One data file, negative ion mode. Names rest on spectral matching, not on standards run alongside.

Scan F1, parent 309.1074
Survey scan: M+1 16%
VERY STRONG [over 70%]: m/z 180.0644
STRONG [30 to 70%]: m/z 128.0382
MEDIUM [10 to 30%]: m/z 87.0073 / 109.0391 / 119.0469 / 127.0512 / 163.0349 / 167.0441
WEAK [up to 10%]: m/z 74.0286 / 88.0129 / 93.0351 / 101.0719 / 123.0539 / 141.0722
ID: Formula C14H18N2O6, ion [M-H]-. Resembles Glutamyltyrosine (NC(CCC(=O)NC(Cc1ccc(O)cc1)C(=O)O)C(=O)O) but not peak for peak; possibly an isomer. Belongs to Organic acids and derivatives / Carboxylic acids and derivatives. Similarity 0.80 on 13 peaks. RT = 6.3 min.
Assigned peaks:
  m/z 93.0351 C6H5O-
  m/z 101.0719 C4H9N2O-
  m/z 119.0469 C3H7N2O3-
  m/z 127.0512 C5H7N2O2-
  m/z 163.0349 C4H7N2O5-

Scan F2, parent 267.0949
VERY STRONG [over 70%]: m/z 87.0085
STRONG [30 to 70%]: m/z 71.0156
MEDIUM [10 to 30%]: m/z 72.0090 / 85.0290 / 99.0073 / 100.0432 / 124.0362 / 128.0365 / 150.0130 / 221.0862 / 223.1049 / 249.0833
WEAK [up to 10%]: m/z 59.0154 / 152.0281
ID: Likely formula C10H18N2O5 ([M+Na-2H]-, ion C10H16N2NaO5-). Likely class: Carboxylic acids and derivatives. This ion alone may not settle the call. (p = 0.92). RT = 6.4 min.
Assigned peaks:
  m/z 72.0090 C2H2NO2-
  m/z 85.0290 C4H5O2-
  m/z 87.0085 C3H3O3-
  m/z 128.0365 C5H6NO3-
  m/z 223.1049 C9H16N2NaO3- loss of CO2
  m/z 249.0833 C10H14N2NaO4- loss of H2O

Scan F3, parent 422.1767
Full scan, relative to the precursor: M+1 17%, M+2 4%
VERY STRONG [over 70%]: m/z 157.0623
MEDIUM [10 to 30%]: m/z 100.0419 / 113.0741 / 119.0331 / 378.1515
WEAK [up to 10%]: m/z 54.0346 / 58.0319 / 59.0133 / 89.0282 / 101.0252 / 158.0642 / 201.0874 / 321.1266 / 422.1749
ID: Likely formula C16H29N3O10 ([M-H]-, ion C16H28N3O10-). Likely class: Organooxygen compounds. (p = 0.99). RT = 6.3 min.
Assigned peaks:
  m/z 59.0133 C2H3O2-
  m/z 101.0252 C4H5O3-
  m/z 157.0623 C6H9N2O3-
  m/z 201.0874 C8H13N2O4-
  m/z 378.1515 C14H24N3O9- loss of C2H4O
  m/z 422.1749 C16H28N3O10- (precursor)
Chance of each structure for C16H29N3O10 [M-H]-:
  CC(=O)NC1C(OC(C)C(N)C(=O)NC(C(=O)O)C(C)O)OC(CO)C(O)C1O (in silico) (0.16)
  CC(=O)NC1C(OC(C)C(NC(=O)C(N)C(C)O)C(=O)O)OC(CO)C(O)C1O (in silico) (0.05)
  none of these (0.79)

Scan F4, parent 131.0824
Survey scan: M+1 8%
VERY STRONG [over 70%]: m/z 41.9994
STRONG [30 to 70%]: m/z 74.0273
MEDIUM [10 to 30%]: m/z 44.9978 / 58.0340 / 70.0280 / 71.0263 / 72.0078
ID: Likely formula C5H12N2O2 ([M-H]-, ion C5H11N2O2-). (p = 0.94). RT = 6.3 min.
Assigned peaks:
  m/z 41.9994 CNO- loss of C4H11NO
  m/z 44.9978 CHO2- loss of C4H10N2
  m/z 71.0263 C2H3N2O- loss of C3H8O
  m/z 72.0078 C2H2NO2- loss of C3H9N
Chance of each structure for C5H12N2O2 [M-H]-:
  Ornithine, NCCCC(N)C(=O)O (0.24)
  none of these (0.76)

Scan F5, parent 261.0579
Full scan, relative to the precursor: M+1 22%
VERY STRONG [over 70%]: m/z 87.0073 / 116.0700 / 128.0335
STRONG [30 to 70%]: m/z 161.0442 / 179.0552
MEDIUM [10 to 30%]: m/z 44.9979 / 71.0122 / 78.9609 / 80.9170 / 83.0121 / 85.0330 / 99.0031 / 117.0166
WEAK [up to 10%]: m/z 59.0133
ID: Ion formula C8H14NaO8-; adduct and structure open. This ion alone may not settle the call. (p = 0.94). RT = 6.3 min.
Assigned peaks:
  m/z 44.9979 CHO2-
  m/z 59.0133 C2H3O2-
  m/z 71.0122 CH4NaO2-
  m/z 83.0121 C2H4NaO2-
  m/z 117.0166 C2H6NaO4-
  m/z 179.0552 C6H11O6- loss of C2H3NaO2

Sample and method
Source: Homo sapiens
Acquired on: ABI Sciex 6600 TripleTOF
Preparation in this study: Cells washed with PBS, extracted with cold methanol/acetonitrile (1:1), dried, redissolved in acetonitrile/water; HILIC (BEH Amide) with ammonium acetate/hydroxide and acetonitrile gradient; AB Sciex 6600 TripleTOF, positive and negative modes.
Study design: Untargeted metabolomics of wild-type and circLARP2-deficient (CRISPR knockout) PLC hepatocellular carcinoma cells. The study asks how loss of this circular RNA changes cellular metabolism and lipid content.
Material: Cultured cells
Strain: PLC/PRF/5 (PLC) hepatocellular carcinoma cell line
Genotype: wild type
This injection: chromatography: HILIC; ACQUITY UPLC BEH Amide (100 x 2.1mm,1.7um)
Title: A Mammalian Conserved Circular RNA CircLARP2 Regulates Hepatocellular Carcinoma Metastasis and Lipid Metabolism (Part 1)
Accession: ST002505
